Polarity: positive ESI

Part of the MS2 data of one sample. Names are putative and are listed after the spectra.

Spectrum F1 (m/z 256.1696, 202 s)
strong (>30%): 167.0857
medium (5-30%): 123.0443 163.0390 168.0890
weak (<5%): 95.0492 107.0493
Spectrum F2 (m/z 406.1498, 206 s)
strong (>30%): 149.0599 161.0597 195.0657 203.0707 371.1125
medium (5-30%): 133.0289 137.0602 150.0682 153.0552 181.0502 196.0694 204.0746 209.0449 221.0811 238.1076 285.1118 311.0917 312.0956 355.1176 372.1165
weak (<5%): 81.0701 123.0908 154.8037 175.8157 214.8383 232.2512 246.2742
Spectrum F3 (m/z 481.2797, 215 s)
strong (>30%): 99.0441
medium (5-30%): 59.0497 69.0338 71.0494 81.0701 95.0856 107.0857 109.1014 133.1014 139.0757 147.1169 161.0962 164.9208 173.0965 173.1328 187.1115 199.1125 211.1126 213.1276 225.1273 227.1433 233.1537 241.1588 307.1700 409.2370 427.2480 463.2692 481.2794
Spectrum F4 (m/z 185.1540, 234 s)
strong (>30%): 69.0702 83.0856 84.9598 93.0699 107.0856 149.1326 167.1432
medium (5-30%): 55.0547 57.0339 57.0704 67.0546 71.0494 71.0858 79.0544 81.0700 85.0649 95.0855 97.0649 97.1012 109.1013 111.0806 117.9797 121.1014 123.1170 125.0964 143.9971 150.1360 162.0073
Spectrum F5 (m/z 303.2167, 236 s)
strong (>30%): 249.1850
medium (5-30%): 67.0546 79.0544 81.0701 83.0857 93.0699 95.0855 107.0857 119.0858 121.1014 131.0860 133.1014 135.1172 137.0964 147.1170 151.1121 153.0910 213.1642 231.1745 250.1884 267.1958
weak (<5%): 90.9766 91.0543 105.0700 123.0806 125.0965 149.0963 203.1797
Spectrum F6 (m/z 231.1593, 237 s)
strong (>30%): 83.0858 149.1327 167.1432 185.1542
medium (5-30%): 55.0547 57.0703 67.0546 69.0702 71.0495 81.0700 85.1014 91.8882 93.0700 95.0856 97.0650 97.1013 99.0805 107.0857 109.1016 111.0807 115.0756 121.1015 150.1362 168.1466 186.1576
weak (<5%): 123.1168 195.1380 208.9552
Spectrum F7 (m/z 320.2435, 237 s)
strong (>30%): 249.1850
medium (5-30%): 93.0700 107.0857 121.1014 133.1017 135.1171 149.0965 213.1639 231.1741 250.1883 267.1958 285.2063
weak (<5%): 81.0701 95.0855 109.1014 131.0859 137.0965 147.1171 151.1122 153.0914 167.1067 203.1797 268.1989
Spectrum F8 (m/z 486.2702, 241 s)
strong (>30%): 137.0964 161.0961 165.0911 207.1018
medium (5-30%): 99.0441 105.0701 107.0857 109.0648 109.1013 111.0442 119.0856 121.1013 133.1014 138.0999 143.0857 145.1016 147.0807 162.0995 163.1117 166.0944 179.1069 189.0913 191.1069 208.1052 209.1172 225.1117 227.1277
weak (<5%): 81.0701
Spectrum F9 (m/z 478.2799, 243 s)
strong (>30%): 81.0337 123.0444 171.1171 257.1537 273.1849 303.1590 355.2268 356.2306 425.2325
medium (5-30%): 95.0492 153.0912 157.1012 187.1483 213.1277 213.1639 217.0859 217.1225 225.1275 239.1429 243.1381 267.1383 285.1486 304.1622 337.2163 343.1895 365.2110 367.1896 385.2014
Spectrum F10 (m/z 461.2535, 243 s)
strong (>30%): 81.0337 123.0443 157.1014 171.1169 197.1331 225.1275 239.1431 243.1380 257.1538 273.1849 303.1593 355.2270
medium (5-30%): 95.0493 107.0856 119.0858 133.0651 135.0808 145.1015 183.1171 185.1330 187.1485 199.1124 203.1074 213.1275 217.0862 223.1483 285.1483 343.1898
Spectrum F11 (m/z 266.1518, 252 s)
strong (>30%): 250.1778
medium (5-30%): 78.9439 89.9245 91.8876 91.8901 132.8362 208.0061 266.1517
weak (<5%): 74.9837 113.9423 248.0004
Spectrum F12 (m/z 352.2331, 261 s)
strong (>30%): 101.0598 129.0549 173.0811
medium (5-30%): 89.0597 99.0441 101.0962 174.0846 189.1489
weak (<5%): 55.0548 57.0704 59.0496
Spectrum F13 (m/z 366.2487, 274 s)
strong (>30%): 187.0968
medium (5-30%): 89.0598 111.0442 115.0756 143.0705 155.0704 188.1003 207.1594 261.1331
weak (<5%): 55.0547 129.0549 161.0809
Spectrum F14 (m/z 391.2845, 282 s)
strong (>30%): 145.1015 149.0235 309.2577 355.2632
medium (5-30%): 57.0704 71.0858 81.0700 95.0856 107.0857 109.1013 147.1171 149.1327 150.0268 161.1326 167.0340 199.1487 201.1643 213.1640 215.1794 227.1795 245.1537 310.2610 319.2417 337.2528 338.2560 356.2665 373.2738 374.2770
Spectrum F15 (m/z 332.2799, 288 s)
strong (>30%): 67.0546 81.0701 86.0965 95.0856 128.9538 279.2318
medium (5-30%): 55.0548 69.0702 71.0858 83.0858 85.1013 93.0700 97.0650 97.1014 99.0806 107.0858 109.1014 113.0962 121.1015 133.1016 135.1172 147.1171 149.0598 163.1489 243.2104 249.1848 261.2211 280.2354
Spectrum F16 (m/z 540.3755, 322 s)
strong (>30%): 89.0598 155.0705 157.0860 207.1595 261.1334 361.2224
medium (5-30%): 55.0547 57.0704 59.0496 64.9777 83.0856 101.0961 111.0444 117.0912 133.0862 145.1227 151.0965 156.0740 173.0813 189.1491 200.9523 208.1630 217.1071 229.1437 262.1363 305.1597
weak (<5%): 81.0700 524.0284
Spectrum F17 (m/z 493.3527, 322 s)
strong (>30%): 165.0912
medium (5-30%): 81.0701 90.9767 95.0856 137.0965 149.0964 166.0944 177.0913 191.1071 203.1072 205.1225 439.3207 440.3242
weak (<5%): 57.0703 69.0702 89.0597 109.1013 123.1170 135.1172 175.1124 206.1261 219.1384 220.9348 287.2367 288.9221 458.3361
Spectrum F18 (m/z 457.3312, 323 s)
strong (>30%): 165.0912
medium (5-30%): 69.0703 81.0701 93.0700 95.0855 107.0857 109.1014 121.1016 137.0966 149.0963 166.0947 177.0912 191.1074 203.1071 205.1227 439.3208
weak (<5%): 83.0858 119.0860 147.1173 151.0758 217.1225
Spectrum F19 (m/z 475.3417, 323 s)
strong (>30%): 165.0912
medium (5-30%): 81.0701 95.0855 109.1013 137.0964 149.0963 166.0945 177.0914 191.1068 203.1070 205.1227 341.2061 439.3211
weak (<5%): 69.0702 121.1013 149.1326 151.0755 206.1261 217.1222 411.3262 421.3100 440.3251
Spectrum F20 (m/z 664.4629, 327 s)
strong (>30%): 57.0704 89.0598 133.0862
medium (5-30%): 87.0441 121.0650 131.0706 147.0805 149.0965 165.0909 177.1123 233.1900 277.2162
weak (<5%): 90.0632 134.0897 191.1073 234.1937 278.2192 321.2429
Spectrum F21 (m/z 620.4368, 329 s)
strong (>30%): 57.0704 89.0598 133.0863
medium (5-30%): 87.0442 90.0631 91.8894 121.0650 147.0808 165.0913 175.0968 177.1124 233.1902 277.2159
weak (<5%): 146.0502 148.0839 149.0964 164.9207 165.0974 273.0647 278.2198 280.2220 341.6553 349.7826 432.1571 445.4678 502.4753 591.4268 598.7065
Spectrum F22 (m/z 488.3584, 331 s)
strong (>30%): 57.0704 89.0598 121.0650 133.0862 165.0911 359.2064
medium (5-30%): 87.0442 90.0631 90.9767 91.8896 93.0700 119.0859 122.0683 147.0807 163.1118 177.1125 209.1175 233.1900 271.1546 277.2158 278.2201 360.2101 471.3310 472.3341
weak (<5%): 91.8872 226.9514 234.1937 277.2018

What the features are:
F1 (256.1696): Composition C17H22NO+; not identified further. Likely class: Benzene and substituted derivatives.
Peak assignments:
m/z 167.0857 C13H11+
F2 (406.1498): Composition C20H24NO8+; not identified further.
Peak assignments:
m/z 371.1125 C20H19O7+
m/z 311.0917 C18H15O5+
m/z 285.1118 C17H17O4+
m/z 238.1076 C12H16NO4+
m/z 221.0811 C12H13O4+
m/z 209.0449 C10H9O5+
m/z 203.0707 C12H11O3+
m/z 195.0657 C10H11O4+
m/z 181.0502 C9H9O4+
m/z 161.0597 C10H9O2+
m/z 153.0552 C8H9O3+
m/z 149.0599 C9H9O2+
m/z 137.0602 C8H9O2+
m/z 133.0289 C8H5O2+
m/z 81.0701 C6H9+
F3 (481.2797): Ion formula probably C26H41O8+.
Peak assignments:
m/z 481.2794 C26H41O8+ (precursor)
m/z 463.2692 C26H39O7+
m/z 427.2480 C26H35O5+
m/z 409.2370 C26H33O4+
m/z 241.1588 C17H21O+
m/z 233.1537 C15H21O2+
m/z 227.1433 C16H19O+
m/z 225.1273 C16H17O+
m/z 213.1276 C15H17O+
m/z 211.1126 C15H15O+
m/z 199.1125 C14H15O+
m/z 187.1115 C13H15O+
m/z 173.1328 C13H17+
m/z 173.0965 C12H13O+
m/z 161.0962 C11H13O+
m/z 147.1169 C11H15+
m/z 139.0757 C8H11O2+
m/z 133.1014 C10H13+
m/z 109.1014 C8H13+
m/z 107.0857 C8H11+
m/z 99.0441 C5H7O2+
m/z 95.0856 C7H11+
m/z 81.0701 C6H9+
m/z 71.0494 C4H7O+
m/z 69.0338 C4H5O+
m/z 59.0497 C3H7O+
F4 (185.1540): Composition C11H21O2+; not identified further. Co-elutes with F6, which gives this ion as a fragment: possibly formed in the source.
Peak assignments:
m/z 167.1432 C11H19O+
m/z 149.1326 C11H17+
m/z 125.0964 C8H13O+
m/z 123.1170 C9H15+
m/z 121.1014 C9H13+
m/z 111.0806 C7H11O+
m/z 109.1013 C8H13+
m/z 107.0856 C8H11+
m/z 97.1012 C7H13+
m/z 97.0649 C6H9O+
m/z 95.0855 C7H11+
m/z 93.0699 C7H9+
m/z 85.0649 C5H9O+
m/z 83.0856 C6H11+
m/z 81.0700 C6H9+
m/z 79.0544 C6H7+
m/z 71.0858 C5H11+
m/z 71.0494 C4H7O+
m/z 69.0702 C5H9+
m/z 67.0546 C5H7+
m/z 57.0704 C4H9+
m/z 57.0339 C3H5O+
m/z 55.0547 C4H7+
F5 (303.2167): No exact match. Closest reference: 13,14-dihydro Prostaglandin F1-alpha, CCCCCC(O)CCC1C(O)CC(O)C1CCCCCCC(=O)O ([M+H]+ 359.2792), shifted by -56.0626 (-C4H8). Ion C16H31O5+, neutral C16H30O5. The link is tentative.
Peak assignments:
m/z 267.1958 C16H27O3+
m/z 249.1850 C16H25O2+
m/z 231.1745 C16H23O+
m/z 213.1642 C16H21+
m/z 147.1170 C11H15+
m/z 135.1172 C10H15+
m/z 133.1014 C10H13+
m/z 131.0860 C10H11+
m/z 121.1014 C9H13+
m/z 119.0858 C9H11+
m/z 107.0857 C8H11+
m/z 105.0700 C8H9+
m/z 95.0855 C7H11+
m/z 93.0699 C7H9+
m/z 91.0543 C7H7+
m/z 83.0857 C6H11+
m/z 81.0701 C6H9+
m/z 79.0544 C6H7+
m/z 67.0546 C5H7+
F6 (231.1593): C12H23O4+; most likely C12H22O4 as [M+H]+. No structure assigned. Likely class: Fatty Acyls.
Ranked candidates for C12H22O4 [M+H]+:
Dodecanedioic acid, O=C(O)CCCCCCCCCCC(=O)O 0.40
not listed 0.60
Peak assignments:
m/z 195.1380 C12H19O2+
m/z 185.1542 C11H21O2+
m/z 167.1432 C11H19O+
m/z 149.1327 C11H17+
m/z 123.1168 C9H15+
m/z 121.1015 C9H13+
m/z 115.0756 C6H11O2+
m/z 111.0807 C7H11O+
m/z 109.1016 C8H13+
m/z 107.0857 C8H11+
m/z 99.0805 C6H11O+
m/z 97.1013 C7H13+
m/z 97.0650 C6H9O+
m/z 95.0856 C7H11+
m/z 93.0700 C7H9+
m/z 85.1014 C6H13+
m/z 83.0858 C6H11+
m/z 81.0700 C6H9+
m/z 71.0495 C4H7O+
m/z 69.0702 C5H9+
m/z 67.0546 C5H7+
m/z 57.0703 C4H9+
m/z 55.0547 C4H7+
F7 (320.2435): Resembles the [M+NH4]+ spectrum of FA 13:1;O3 (m/z 278.1962); the precursor differs by +C3H6. Likely C16H30O5, observed as [M+NH4]+. The scaffold is a hypothesis.
Peak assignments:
m/z 285.2063 C16H29O4+
m/z 267.1958 C16H27O3+
m/z 249.1850 C16H25O2+
m/z 231.1741 C16H23O+
m/z 203.1797 C15H23+
m/z 153.0914 C9H13O2+
m/z 149.0965 C10H13O+
m/z 147.1171 C11H15+
m/z 137.0965 C9H13O+
m/z 135.1171 C10H15+
m/z 133.1017 C10H13+
m/z 121.1014 C9H13+
m/z 109.1014 C8H13+
m/z 107.0857 C8H11+
m/z 95.0855 C7H11+
m/z 93.0700 C7H9+
m/z 81.0701 C6H9+
F8 (486.2702): C24H40NO9+; most likely C24H36O9 as [M+NH4]+. No structure assigned.
Peak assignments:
m/z 227.1277 C12H19O4+
m/z 225.1117 C12H17O4+
m/z 209.1172 C12H17O3+
m/z 207.1018 C12H15O3+
m/z 191.1069 C12H15O2+
m/z 189.0913 C12H13O2+
m/z 179.1069 C11H15O2+
m/z 165.0911 C10H13O2+
m/z 163.1117 C11H15O+
m/z 161.0961 C11H13O+
m/z 147.0807 C10H11O+
m/z 145.1016 C11H13+
m/z 143.0857 C11H11+
m/z 137.0964 C9H13O+
m/z 133.1014 C10H13+
m/z 121.1013 C9H13+
m/z 119.0856 C9H11+
m/z 111.0442 C6H7O2+
m/z 109.1013 C8H13+
m/z 109.0648 C7H9O+
m/z 107.0857 C8H11+
m/z 105.0701 C8H9+
m/z 99.0441 C5H7O2+
m/z 81.0701 C6H9+
F9 (478.2799): C26H40NO7+; most likely C26H36O7 as [M+NH4]+. No structure assigned.
Peak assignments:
m/z 425.2325 C26H33O5+
m/z 385.2014 C23H29O5+
m/z 367.1896 C23H27O4+
m/z 365.2110 C24H29O3+
m/z 355.2268 C23H31O3+
m/z 337.2163 C23H29O2+
m/z 303.1590 C18H23O4+
m/z 285.1486 C18H21O3+
m/z 273.1849 C18H25O2+
m/z 257.1537 C17H21O2+
m/z 243.1381 C16H19O2+
m/z 239.1429 C17H19O+
m/z 225.1275 C16H17O+
m/z 217.1225 C14H17O2+
m/z 217.0859 C13H13O3+
m/z 213.1639 C16H21+
m/z 213.1277 C15H17O+
m/z 187.1483 C14H19+
m/z 171.1171 C13H15+
m/z 157.1012 C12H13+
m/z 153.0912 C9H13O2+
m/z 123.0444 C7H7O2+
m/z 95.0492 C6H7O+
m/z 81.0337 C5H5O+
F10 (461.2535): C26H37O7+; most likely C26H36O7 as [M+H]+. No structure assigned.
Peak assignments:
m/z 355.2270 C23H31O3+
m/z 343.1898 C21H27O4+
m/z 303.1593 C18H23O4+
m/z 285.1483 C18H21O3+
m/z 273.1849 C18H25O2+
m/z 257.1538 C17H21O2+
m/z 243.1380 C16H19O2+
m/z 239.1431 C17H19O+
m/z 225.1275 C16H17O+
m/z 223.1483 C17H19+
m/z 217.0862 C13H13O3+
m/z 213.1275 C15H17O+
m/z 203.1074 C13H15O2+
m/z 199.1124 C14H15O+
m/z 197.1331 C15H17+
m/z 187.1485 C14H19+
m/z 185.1330 C14H17+
m/z 183.1171 C14H15+
m/z 171.1169 C13H15+
m/z 157.1014 C12H13+
m/z 145.1015 C11H13+
m/z 135.0808 C9H11O+
m/z 133.0651 C9H9O+
m/z 123.0443 C7H7O2+
m/z 119.0858 C9H11+
m/z 107.0856 C8H11+
m/z 95.0493 C6H7O+
m/z 81.0337 C5H5O+
F11 (266.1518): No annotation.
F12 (352.2331): C16H34NO7+; most likely C16H30O7 as [M+NH4]+. No structure assigned.
Ranked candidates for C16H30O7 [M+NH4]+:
CCCCOCCOCCOCCOC(=O)CCCC(=O)OC (in silico) 0.18
not listed 0.82
Peak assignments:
m/z 189.1489 C10H21O3+
m/z 173.0811 C8H13O4+
m/z 129.0549 C6H9O3+
m/z 101.0962 C6H13O+
m/z 101.0598 C5H9O2+
m/z 99.0441 C5H7O2+
m/z 89.0597 C4H9O2+
m/z 59.0496 C3H7O+
m/z 57.0704 C4H9+
F13 (366.2487): C17H36NO7+; most likely C17H32O7 as [M+NH4]+. No structure assigned.
Ranked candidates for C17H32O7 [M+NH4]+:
CCCCOCCOCCOCCOC(=O)CCCCC(=O)OC (in silico) 0.15
not listed 0.85
Peak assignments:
m/z 207.1594 C10H23O4+
m/z 187.0968 C9H15O4+
m/z 161.0809 C7H13O4+
m/z 155.0704 C8H11O3+
m/z 143.0705 C7H11O3+
m/z 115.0756 C6H11O2+
m/z 111.0442 C6H7O2+
m/z 89.0598 C4H9O2+
F14 (391.2845): Composition C24H39O4+; not identified further. Likely class: Steroids and steroid derivatives.
Peak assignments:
m/z 373.2738 C24H37O3+
m/z 355.2632 C24H35O2+
m/z 337.2528 C24H33O+
m/z 319.2417 C24H31+
m/z 309.2577 C23H33+
m/z 245.1537 C16H21O2+
m/z 227.1795 C17H23+
m/z 215.1794 C16H23+
m/z 213.1640 C16H21+
m/z 201.1643 C15H21+
m/z 199.1487 C15H19+
m/z 167.0340 C8H7O4+
m/z 161.1326 C12H17+
m/z 149.1327 C11H17+
m/z 149.0235 C8H5O3+
m/z 147.1171 C11H15+
m/z 145.1015 C11H13+
m/z 109.1013 C8H13+
m/z 107.0857 C8H11+
m/z 95.0856 C7H11+
m/z 81.0700 C6H9+
m/z 71.0858 C5H11+
m/z 57.0704 C4H9+
F15 (332.2799): Composition C18H38NO4+; not identified further.
Peak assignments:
m/z 279.2318 C18H31O2+
m/z 261.2211 C18H29O+
m/z 243.2104 C18H27+
m/z 163.1489 C12H19+
m/z 147.1171 C11H15+
m/z 135.1172 C10H15+
m/z 133.1016 C10H13+
m/z 121.1015 C9H13+
m/z 113.0962 C7H13O+
m/z 109.1014 C8H13+
m/z 107.0858 C8H11+
m/z 99.0806 C6H11O+
m/z 97.1014 C7H13+
m/z 97.0650 C6H9O+
m/z 95.0856 C7H11+
m/z 93.0700 C7H9+
m/z 85.1013 C6H13+
m/z 83.0858 C6H11+
m/z 81.0701 C6H9+
m/z 71.0858 C5H11+
m/z 69.0702 C5H9+
m/z 67.0546 C5H7+
m/z 55.0548 C4H7+
F16 (540.3755): C26H54NO10+; most likely C26H50O10 as [M+NH4]+. No structure assigned.
Ranked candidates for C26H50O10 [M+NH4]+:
bis[2-[2-(2-butoxyethoxy)ethoxy]ethyl] hexanedioate, CCCCOCCOCCOCCOC(=O)CCCCC(=O)OCCOCCOCCOCCCC 0.47
not listed 0.53
Peak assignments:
m/z 261.1334 C12H21O6+
m/z 229.1437 C12H21O4+
m/z 217.1071 C10H17O5+
m/z 207.1595 C10H23O4+
m/z 189.1491 C10H21O3+
m/z 173.0813 C8H13O4+
m/z 157.0860 C8H13O3+
m/z 155.0705 C8H11O3+
m/z 151.0965 C6H15O4+
m/z 145.1227 C8H17O2+
m/z 133.0862 C6H13O3+
m/z 117.0912 C6H13O2+
m/z 111.0444 C6H7O2+
m/z 101.0961 C6H13O+
m/z 89.0598 C4H9O2+
m/z 83.0856 C6H11+
m/z 81.0700 C6H9+
m/z 59.0496 C3H7O+
m/z 57.0704 C4H9+
m/z 55.0547 C4H7+
F17 (493.3527): C29H49O6+; most likely C29H48O6 as [M+H]+. No structure assigned. Likely class: Prenol lipids.
Peak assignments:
m/z 439.3207 C29H43O3+
m/z 205.1225 C13H17O2+
m/z 203.1072 C13H15O2+
m/z 191.1071 C12H15O2+
m/z 177.0913 C11H13O2+
m/z 165.0912 C10H13O2+
m/z 149.0964 C10H13O+
m/z 137.0965 C9H13O+
m/z 95.0856 C7H11+
m/z 81.0701 C6H9+
m/z 57.0703 C4H9+
F18 (457.3312): Composition C29H45O4+; not identified further. Likely class: Prenol lipids.
Peak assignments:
m/z 439.3208 C29H43O3+
m/z 217.1225 C14H17O2+
m/z 205.1227 C13H17O2+
m/z 203.1071 C13H15O2+
m/z 191.1074 C12H15O2+
m/z 177.0912 C11H13O2+
m/z 165.0912 C10H13O2+
m/z 149.0963 C10H13O+
m/z 147.1173 C11H15+
m/z 137.0966 C9H13O+
m/z 121.1016 C9H13+
m/z 109.1014 C8H13+
m/z 107.0857 C8H11+
m/z 95.0855 C7H11+
m/z 93.0700 C7H9+
m/z 81.0701 C6H9+
m/z 69.0703 C5H9+
F19 (475.3417): Composition C29H47O5+; not identified further. Likely class: Prenol lipids.
Peak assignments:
m/z 439.3211 C29H43O3+
m/z 421.3100 C29H41O2+
m/z 217.1222 C14H17O2+
m/z 205.1227 C13H17O2+
m/z 203.1070 C13H15O2+
m/z 191.1068 C12H15O2+
m/z 177.0914 C11H13O2+
m/z 165.0912 C10H13O2+
m/z 149.0963 C10H13O+
m/z 137.0964 C9H13O+
m/z 109.1013 C8H13+
m/z 95.0855 C7H11+
m/z 81.0701 C6H9+
m/z 69.0702 C5H9+
F20 (664.4629): C34H66NO11+; most likely C34H62O11 as [M+NH4]+. No structure assigned.
Ranked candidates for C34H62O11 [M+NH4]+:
Oxtoxynol-10, CC(C)(C)CC(C)(C)c1ccc(OCCOCCOCCOCCOCCOCCOCCOCCOCCOCCO)cc1 0.48
CCCCCCCCc1ccc(OCCOCCOCCOCCOCCOCCOCCOCCOCCOCCO)cc1 0.10
not listed 0.42
Peak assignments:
m/z 277.2162 C18H29O2+
m/z 233.1900 C16H25O+
m/z 177.1123 C8H17O4+
m/z 165.0909 C10H13O2+
m/z 149.0965 C10H13O+
m/z 147.0805 C10H11O+
m/z 133.0862 C6H13O3+
m/z 131.0706 C6H11O3+
m/z 121.0650 C8H9O+
m/z 89.0598 C4H9O2+
m/z 87.0441 C4H7O2+
m/z 57.0704 C4H9+
F21 (620.4368): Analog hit: Nonoxynol-9 | CCCCCCCCCc1ccc(OCCOCCOCCOCCOCCOCCOCCOCCOCCO)cc1 | [M+NH4]+ | delta -14.0157 | -CH2. Ion C32H62NO10+, neutral C32H58O10. The formula is firmer than the structure.
Peak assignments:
m/z 277.2159 C18H29O2+
m/z 233.1902 C16H25O+
m/z 177.1124 C8H17O4+
m/z 175.0968 C8H15O4+
m/z 165.0913 C10H13O2+
m/z 149.0964 C10H13O+
m/z 147.0808 C10H11O+
m/z 133.0863 C6H13O3+
m/z 121.0650 C8H9O+
m/z 89.0598 C4H9O2+
m/z 87.0442 C4H7O2+
m/z 57.0704 C4H9+
F22 (488.3584): Composition C26H50NO7+; not identified further.
Peak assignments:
m/z 471.3310 C26H47O7+
m/z 359.2064 C18H31O7+
m/z 277.2018 C14H29O5+
m/z 271.1546 C14H23O5+
m/z 233.1900 C16H25O+
m/z 209.1175 C12H17O3+
m/z 165.0911 C10H13O2+
m/z 163.1118 C11H15O+
m/z 147.0807 C10H11O+
m/z 121.0650 C8H9O+
m/z 119.0859 C9H11+
m/z 93.0700 C7H9+
m/z 87.0442 C4H7O2+
m/z 57.0704 C4H9+
